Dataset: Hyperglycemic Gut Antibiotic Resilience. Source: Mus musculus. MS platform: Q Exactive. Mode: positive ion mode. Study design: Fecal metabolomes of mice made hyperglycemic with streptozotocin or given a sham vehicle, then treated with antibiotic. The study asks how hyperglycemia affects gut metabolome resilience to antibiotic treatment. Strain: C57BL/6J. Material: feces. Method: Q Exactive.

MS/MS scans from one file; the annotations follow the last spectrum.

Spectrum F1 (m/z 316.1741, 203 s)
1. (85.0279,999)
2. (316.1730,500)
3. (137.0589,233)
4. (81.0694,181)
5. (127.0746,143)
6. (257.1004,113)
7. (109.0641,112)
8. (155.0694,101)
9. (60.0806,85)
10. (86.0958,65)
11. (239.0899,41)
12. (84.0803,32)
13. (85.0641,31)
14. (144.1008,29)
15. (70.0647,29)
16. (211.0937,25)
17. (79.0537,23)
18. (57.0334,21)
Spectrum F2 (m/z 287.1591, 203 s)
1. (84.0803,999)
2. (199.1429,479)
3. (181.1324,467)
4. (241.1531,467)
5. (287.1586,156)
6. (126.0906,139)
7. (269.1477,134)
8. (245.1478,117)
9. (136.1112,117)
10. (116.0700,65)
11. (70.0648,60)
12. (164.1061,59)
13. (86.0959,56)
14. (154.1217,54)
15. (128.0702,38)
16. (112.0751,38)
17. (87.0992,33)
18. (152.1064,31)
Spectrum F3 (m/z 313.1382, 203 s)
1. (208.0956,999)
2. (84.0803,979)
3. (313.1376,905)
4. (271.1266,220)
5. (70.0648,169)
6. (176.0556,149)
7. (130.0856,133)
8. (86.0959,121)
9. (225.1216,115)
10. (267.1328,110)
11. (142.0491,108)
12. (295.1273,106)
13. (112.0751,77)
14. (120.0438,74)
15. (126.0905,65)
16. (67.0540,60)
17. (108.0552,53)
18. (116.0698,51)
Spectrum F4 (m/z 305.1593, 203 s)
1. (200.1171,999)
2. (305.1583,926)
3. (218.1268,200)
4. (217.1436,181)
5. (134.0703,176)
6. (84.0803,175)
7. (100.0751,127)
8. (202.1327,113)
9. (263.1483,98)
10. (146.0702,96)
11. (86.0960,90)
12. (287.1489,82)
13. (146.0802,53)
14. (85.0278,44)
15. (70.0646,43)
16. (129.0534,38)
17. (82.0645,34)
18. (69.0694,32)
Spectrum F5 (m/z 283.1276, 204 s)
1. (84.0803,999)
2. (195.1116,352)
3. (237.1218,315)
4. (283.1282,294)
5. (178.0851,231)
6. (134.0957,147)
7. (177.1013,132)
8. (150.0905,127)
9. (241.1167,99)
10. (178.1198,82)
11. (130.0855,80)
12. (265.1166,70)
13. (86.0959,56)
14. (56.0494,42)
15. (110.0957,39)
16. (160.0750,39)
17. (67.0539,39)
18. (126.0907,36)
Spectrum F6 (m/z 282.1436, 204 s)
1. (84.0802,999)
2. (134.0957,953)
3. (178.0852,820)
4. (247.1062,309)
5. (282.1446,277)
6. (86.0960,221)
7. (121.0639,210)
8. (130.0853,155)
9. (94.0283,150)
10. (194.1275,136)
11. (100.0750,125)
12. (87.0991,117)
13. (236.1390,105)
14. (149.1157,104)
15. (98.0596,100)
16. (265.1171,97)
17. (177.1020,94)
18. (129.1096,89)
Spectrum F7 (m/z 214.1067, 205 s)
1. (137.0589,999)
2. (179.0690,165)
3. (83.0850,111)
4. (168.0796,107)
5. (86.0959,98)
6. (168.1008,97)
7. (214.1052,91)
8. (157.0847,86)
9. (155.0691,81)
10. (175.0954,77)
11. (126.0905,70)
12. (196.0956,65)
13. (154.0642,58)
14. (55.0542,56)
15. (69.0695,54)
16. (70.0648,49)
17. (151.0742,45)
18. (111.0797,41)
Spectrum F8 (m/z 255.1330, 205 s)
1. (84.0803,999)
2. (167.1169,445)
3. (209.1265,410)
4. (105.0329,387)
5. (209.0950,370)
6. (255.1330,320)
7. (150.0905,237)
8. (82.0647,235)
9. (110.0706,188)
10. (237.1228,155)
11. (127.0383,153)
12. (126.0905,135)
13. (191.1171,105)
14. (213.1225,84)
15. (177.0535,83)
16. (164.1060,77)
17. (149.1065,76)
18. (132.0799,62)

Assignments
F1 (316.1741): [M+H]+ of CAR 8:2;O2, C15H25NO6 (rule-based lipid annotation).
Peak formulas, by exact mass: 60.0806 C3H10N+; 81.0694 C6H9+; 85.0279 C4H5O2+; 86.0958 C5H12N+; 109.0641 C7H9O+; 127.0746 C7H11O2+; 137.0589 C8H9O2+; 155.0694 C8H11O3+; 239.0899 C12H15O5+ (C3H11NO lost); 257.1004 C12H17O6+ (C3H9N lost); 316.1730 precursor
F2 (287.1591): C13H23N2O5+; most likely C13H22N2O5 as [M+H]+. No structure assigned.
Possible structures for C13H22N2O5 [M+H]+ (probability): CC(=O)NC(CCCCN1CCCC1C(=O)O)C(=O)O (in silico) 19%; other 81%
Peak formulas, by exact mass: 70.0648 C4H8N+; 84.0803 C5H10N+; 86.0959 C5H12N+; 116.0700 C5H10NO2+; 126.0906 C7H12NO+; 136.1112 C9H14N+; 154.1217 C9H16NO+; 164.1061 C10H14NO+; 181.1324 C10H17N2O+; 199.1429 C10H19N2O2+ (C3H4O3 lost); 241.1531 C12H21N2O3+ (CH2O2 lost); 245.1478 C11H21N2O4+ (C2H2O lost); 269.1477 C13H21N2O4+ (H2O lost); 287.1586 precursor
F3 (313.1382): C14H21N2O6+; most likely C14H20N2O6 as [M+H]+. No structure assigned.
Possible structures for C14H20N2O6 [M+H]+ (probability): CC(=O)NC(CCCCNC=C1C(=O)CCOC1=O)C(=O)O (in silico) 5%; CC(=O)NC(CCCCn1cc(O)c(=O)cc1CO)C(=O)O (in silico) 5%; other 90%
Peak formulas, by exact mass: 67.0540 C5H7+; 70.0648 C4H8N+; 84.0803 C5H10N+; 86.0959 C5H12N+; 112.0751 C6H10NO+; 116.0698 C5H10NO2+; 120.0438 C7H6NO+; 126.0905 C7H12NO+; 130.0856 C6H12NO2+; 142.0491 C6H8NO3+; 208.0956 C11H14NO3+; 225.1216 C11H17N2O3+ (C3H4O3 lost); 267.1328 C13H19N2O4+ (CH2O2 lost); 271.1266 C12H19N2O5+ (C2H2O lost); 295.1273 C14H19N2O5+ (H2O lost); 313.1376 precursor
F4 (305.1593): Formula C15H20N4O3 ([M+H]+), rings plus double bonds: 8. No structure assigned.
Peak formulas, by exact mass: 70.0646 C4H8N+; 84.0803 C5H10N+; 85.0278 C4H5O2+; 86.0960 C5H12N+; 100.0751 C5H10NO+; 134.0703 C7H8N3+; 146.0702 C8H8N3+; 146.0802 C6H12NO3+; 200.1171 C12H14N3+; 202.1327 C12H16N3+; 217.1436 C12H17N4+ (C3H4O3 lost); 218.1268 C12H16N3O+ (C3H5NO2 lost); 263.1483 C13H19N4O2+ (C2H2O lost); 287.1489 C15H19N4O2+ (H2O lost); 305.1583 precursor
F5 (283.1276): C13H19N2O5+; most likely C13H18N2O5 as [M+H]+. No structure assigned. Likely class: Carboxylic acids and derivatives.
Peak formulas, by exact mass: 56.0494 C3H6N+; 84.0803 C5H10N+; 86.0959 C5H12N+; 130.0855 C6H12NO2+; 134.0957 C9H12N+; 150.0905 C9H12NO+; 177.1013 C10H13N2O+; 178.0851 C10H12NO2+; 195.1116 C10H15N2O2+ (C3H4O3 lost); 237.1218 C12H17N2O3+ (CH2O2 lost); 241.1167 C11H17N2O4+ (C2H2O lost); 265.1166 C13H17N2O4+ (H2O lost); 283.1282 precursor
F6 (282.1436): C13H20N3O4+; most likely C13H19N3O4 as [M+H]+. No structure assigned.
Possible structures for C13H19N3O4 [M+H]+ (probability): CC(=O)NC(CCCCNC(=O)c1ccc[nH]1)C(=O)O (in silico) 19%; other 81%
Peak formulas, by exact mass: 84.0802 C5H10N+; 86.0960 C5H12N+; 94.0283 C5H4NO+; 98.0596 C5H8NO+; 100.0750 C5H10NO+; 121.0639 C8H9O+; 130.0853 C6H12NO2+; 134.0957 C9H12N+; 149.1157 C7H17O3+; 177.1020 C10H13N2O+; 178.0852 C10H12NO2+; 194.1275 C10H16N3O+ (C3H4O3 lost); 247.1062 C13H15N2O3+ (H2O + NH3 lost); 265.1171 C13H17N2O4+ (NH3 lost); 282.1446 precursor
F7 (214.1067): Ion formula C10H16NO4+; adduct and structure open.
Peak formulas, by exact mass: 55.0542 C4H7+; 69.0695 C5H9+; 70.0648 C4H8N+; 83.0850 C6H11+; 86.0959 C5H12N+; 111.0797 C7H11O+; 126.0905 C7H12NO+ (C3H4O3 lost); 137.0589 C8H9O2+ (C2H7NO2 lost); 151.0742 C9H11O2+ (CH5NO2 lost); 155.0691 C8H11O3+ (C2H5NO lost); 157.0847 C8H13O3+ (C2H3NO lost); 168.1008 C9H14NO2+ (CH2O2 lost); 175.0954 C8H15O4+ (C2HN lost); 179.0690 C10H11O3+ (H2O + NH3 lost); 196.0956 C10H14NO3+ (H2O lost); 214.1052 precursor
F8 (255.1330): Ion formula C12H19N2O4+; adduct and structure open. Likely class: Carboxylic acids and derivatives.
Possible structures for C12H18N2O4 [M+H]+ (probability): Pyridosine, Cc1cc(=O)c(O)cn1CCCCC(N)C(=O)O 6%; pyrraline, NC(CCCCn1c(C=O)ccc1CO)C(=O)O 4%; 2-acetamido-6-(5-oxo-2H-pyrrol-1-yl)hexanoic acid, CC(=O)NC(CCCCN1CC=CC1=O)C(=O)O 4%; other 86%
Peak formulas, by exact mass: 82.0647 C5H8N+; 84.0803 C5H10N+; 105.0329 C7H5O+; 126.0905 C7H12NO+; 127.0383 C6H7O3+; 132.0799 C9H10N+; 149.1065 C9H13N2+; 150.0905 C9H12NO+; 164.1060 C10H14NO+ (C2H5NO3 lost); 167.1169 C9H15N2O+ (C3H4O3 lost); 177.0535 C10H9O3+ (C2H10N2O lost); 191.1171 C11H15N2O+ (CH2O2 + H2O lost); 209.1265 C11H17N2O2+ (CH2O2 lost); 213.1225 C10H17N2O3+ (C2H2O lost); 237.1228 C12H17N2O3+ (H2O lost); 255.1330 precursor
